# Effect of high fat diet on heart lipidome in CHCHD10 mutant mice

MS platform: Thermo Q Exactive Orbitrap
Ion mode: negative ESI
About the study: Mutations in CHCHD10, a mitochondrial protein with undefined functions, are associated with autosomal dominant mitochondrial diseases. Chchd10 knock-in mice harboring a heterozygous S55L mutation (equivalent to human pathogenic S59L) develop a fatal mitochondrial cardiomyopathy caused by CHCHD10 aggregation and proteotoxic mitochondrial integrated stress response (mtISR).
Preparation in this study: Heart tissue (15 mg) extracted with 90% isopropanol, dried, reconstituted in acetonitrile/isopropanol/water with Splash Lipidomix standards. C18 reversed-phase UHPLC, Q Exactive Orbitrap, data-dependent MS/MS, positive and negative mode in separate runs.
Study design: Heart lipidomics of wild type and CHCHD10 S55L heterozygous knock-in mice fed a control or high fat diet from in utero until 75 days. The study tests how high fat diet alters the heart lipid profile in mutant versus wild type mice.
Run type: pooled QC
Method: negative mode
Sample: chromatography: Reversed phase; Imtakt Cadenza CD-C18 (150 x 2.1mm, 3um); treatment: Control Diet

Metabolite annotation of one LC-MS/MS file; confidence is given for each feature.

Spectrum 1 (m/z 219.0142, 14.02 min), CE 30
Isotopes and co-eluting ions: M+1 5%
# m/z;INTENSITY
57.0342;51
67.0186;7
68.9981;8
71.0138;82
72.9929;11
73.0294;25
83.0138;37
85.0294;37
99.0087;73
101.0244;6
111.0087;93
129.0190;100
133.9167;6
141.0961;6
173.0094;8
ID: Composition C7H7O8-; not identified further. (p = 0.99).
Annotated peaks: 57.0342 C3H5O-; 67.0186 C4H3O-; 68.9981 C3HO2-; 71.0138 C3H3O2-; 72.9929 C2HO3-; 73.0294 C3H5O2-; 83.0138 C4H3O2-; 85.0294 C4H5O2-; 99.0087 C4H3O3-; 101.0244 C4H5O3-; 111.0087 C5H3O3-; 129.0190 C5H5O4-; 173.0094 C6H5O6-

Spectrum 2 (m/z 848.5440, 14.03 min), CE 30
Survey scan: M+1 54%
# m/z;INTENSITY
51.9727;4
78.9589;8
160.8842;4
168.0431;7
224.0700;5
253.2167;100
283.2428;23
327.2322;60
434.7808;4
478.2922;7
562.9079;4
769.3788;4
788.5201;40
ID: PC 16:1_22:6, C46H78NO8P, [M+HCOO]-; phosphatidylcholine by its class-specific fragments. Chain lengths come from the fragments; sn-positions and double-bond positions are open.
Annotated peaks: 78.9589 O3P-; 168.0431 C4H11NO4P-; 224.0700 C7H15NO5P-; 253.2167 C16H29O2-; 283.2428 C21H31-; 327.2322 C22H31O2-; 478.2922 C23H45NO7P-

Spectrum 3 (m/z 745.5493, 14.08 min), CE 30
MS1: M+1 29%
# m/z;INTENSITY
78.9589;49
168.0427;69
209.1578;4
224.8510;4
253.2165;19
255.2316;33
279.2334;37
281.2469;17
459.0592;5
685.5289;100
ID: SM 34:2;O2, C39H77N2O6P, [M+HCOO]-; sphingomyelin by its class-specific fragments.
Annotated peaks: 78.9589 O3P-; 168.0427 C4H11NO4P-; 253.2165 C16H29O2-; 279.2334 C18H31O2-; 685.5289 C38H74N2O6P-

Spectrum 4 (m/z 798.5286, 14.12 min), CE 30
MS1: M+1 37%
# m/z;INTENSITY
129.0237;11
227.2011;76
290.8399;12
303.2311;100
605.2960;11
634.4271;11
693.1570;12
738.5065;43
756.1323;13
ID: Head-group and chain ions give phosphatidylcholine: PC 14:0_20:4, C42H76NO8P, [M+HCOO]-.
Annotated peaks: 227.2011 C14H27O2-; 738.5065 C41H73NO8P-

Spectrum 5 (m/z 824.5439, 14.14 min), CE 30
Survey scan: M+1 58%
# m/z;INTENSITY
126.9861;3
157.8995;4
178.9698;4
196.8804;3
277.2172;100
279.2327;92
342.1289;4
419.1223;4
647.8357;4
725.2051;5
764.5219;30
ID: Fragments are those of a phosphatidylcholine. Mass fits PC 18:2_18:3, C44H78NO8P, as [M+HCOO]-.
Annotated peaks: 277.2172 C18H29O2-; 279.2327 C18H31O2-; 342.1289 C26H16N-; 764.5219 C43H75NO8P-

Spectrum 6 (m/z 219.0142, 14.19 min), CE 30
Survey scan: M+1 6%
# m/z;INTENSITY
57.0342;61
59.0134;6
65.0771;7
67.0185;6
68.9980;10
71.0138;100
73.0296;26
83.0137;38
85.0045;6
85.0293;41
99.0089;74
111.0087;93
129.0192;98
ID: Composition C7H7O8-; not identified further. (p = 0.99).
Annotated peaks: 57.0342 C3H5O-; 59.0134 C2H3O2-; 67.0185 C4H3O-; 68.9980 C3HO2-; 71.0138 C3H3O2-; 73.0296 C3H5O2-; 83.0137 C4H3O2-; 85.0293 C4H5O2-; 99.0089 C4H3O3-; 111.0087 C5H3O3-; 129.0192 C5H5O4-

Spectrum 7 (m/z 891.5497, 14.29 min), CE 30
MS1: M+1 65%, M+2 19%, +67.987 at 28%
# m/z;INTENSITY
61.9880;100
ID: Not annotated.

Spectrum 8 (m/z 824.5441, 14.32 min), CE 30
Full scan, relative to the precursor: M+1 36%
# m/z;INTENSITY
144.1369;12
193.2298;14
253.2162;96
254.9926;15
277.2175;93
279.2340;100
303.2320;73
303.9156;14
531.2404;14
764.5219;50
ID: Fragments are those of a phosphatidylcholine. Mass fits PC 36:5, C44H78NO8P, as [M+HCOO]-.
Annotated peaks: 253.2162 C16H29O2-; 277.2175 C18H29O2-; 303.2320 C20H31O2-; 764.5219 C43H75NO8P-

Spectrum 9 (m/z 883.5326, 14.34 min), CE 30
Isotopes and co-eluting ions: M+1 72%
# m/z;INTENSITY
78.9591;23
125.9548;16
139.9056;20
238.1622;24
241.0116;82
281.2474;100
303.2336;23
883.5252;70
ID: Head-group and chain ions give phosphatidylinositol: PI 18:1_20:4, C47H81O13P, [M-H]-. Double-bond positions are not determined.
Annotated peaks: 78.9591 O3P-; 241.0116 C6H10O8P-; 303.2336 C20H31O2-; 883.5252 C47H80O13P- precursor

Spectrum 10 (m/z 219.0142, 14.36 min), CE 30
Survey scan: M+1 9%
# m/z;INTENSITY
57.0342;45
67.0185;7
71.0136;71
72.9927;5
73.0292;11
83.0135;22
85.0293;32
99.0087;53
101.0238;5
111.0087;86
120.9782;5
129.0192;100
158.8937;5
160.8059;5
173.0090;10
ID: Composition C7H7O8-; not identified further. (p = 0.99).
Annotated peaks: 57.0342 C3H5O-; 67.0185 C4H3O-; 71.0136 C3H3O2-; 72.9927 C2HO3-; 73.0292 C3H5O2-; 83.0135 C4H3O2-; 85.0293 C4H5O2-; 99.0087 C4H3O3-; 101.0238 C4H5O3-; 111.0087 C5H3O3-; 120.9782 C2HO6-; 129.0192 C5H5O4-; 173.0090 C6H5O6-

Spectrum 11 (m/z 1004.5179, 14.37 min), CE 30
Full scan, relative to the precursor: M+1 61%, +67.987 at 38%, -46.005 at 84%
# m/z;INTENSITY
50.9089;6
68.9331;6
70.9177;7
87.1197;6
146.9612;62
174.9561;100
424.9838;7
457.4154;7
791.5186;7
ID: Unassigned.

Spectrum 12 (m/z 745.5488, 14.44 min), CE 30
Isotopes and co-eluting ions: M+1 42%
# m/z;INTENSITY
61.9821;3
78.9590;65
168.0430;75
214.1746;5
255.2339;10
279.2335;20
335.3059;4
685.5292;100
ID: SM 34:2;O2, C39H77N2O6P, [M+HCOO]-; sphingomyelin by its class-specific fragments.
Annotated peaks: 78.9590 O3P-; 168.0430 C4H11NO4P-; 279.2335 C18H31O2-; 335.3059 C21H39N2O-; 685.5292 C38H74N2O6P-

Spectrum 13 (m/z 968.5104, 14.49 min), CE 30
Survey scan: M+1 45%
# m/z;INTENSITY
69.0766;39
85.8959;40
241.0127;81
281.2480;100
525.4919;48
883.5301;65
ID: Not annotated.

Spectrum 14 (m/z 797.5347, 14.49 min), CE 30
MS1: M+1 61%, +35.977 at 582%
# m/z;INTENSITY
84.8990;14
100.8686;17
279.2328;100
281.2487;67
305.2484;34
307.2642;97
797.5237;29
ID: Ion C44H78O10P-, likely [M-H]- of C44H79O10P; structure open. Likely class: Glycerophospholipids. (p = 0.97).
Annotated peaks: 279.2328 C18H31O2-; 281.2487 C18H33O2-; 305.2484 C20H33O2-; 307.2642 C20H35O2-; 797.5237 C44H78O10P- precursor

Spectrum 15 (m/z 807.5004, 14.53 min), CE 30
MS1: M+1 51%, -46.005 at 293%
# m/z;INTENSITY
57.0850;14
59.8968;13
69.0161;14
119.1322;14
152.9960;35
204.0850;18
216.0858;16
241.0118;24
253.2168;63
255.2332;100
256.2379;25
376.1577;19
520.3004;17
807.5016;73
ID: PI 16:0_16:1, C41H77O13P, [M-H]-; phosphatidylinositol by its class-specific fragments. Chain lengths come from the fragments; sn-positions and double-bond positions are open.
Annotated peaks: 152.9960 C3H6O5P-; 241.0118 C6H10O8P-; 253.2168 C16H29O2-; 255.2332 C16H31O2-; 807.5016 C41H76O13P- precursor

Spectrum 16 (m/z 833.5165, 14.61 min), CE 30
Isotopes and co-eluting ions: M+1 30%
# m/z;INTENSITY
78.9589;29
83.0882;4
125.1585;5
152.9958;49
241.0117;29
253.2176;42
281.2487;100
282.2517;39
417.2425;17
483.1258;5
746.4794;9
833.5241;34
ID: [M-H]- of PI 16:1_18:1, C43H79O13P (rule-based lipid annotation).
Annotated peaks: 78.9589 O3P-; 152.9958 C3H6O5P-; 241.0117 C6H10O8P-; 253.2176 C16H29O2-; 281.2487 C18H33O2-; 417.2425 C28H33O3-; 483.1258 C18H28O13P-; 833.5241 C43H78O13P- precursor

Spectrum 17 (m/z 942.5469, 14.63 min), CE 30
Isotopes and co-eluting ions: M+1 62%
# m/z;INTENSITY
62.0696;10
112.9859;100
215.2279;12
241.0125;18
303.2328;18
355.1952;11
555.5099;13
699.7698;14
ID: No annotation.

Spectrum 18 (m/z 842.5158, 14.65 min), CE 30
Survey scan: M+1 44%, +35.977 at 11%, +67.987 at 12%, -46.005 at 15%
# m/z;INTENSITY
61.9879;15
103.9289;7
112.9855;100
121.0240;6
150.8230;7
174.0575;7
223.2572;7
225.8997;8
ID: No confident match or formula.
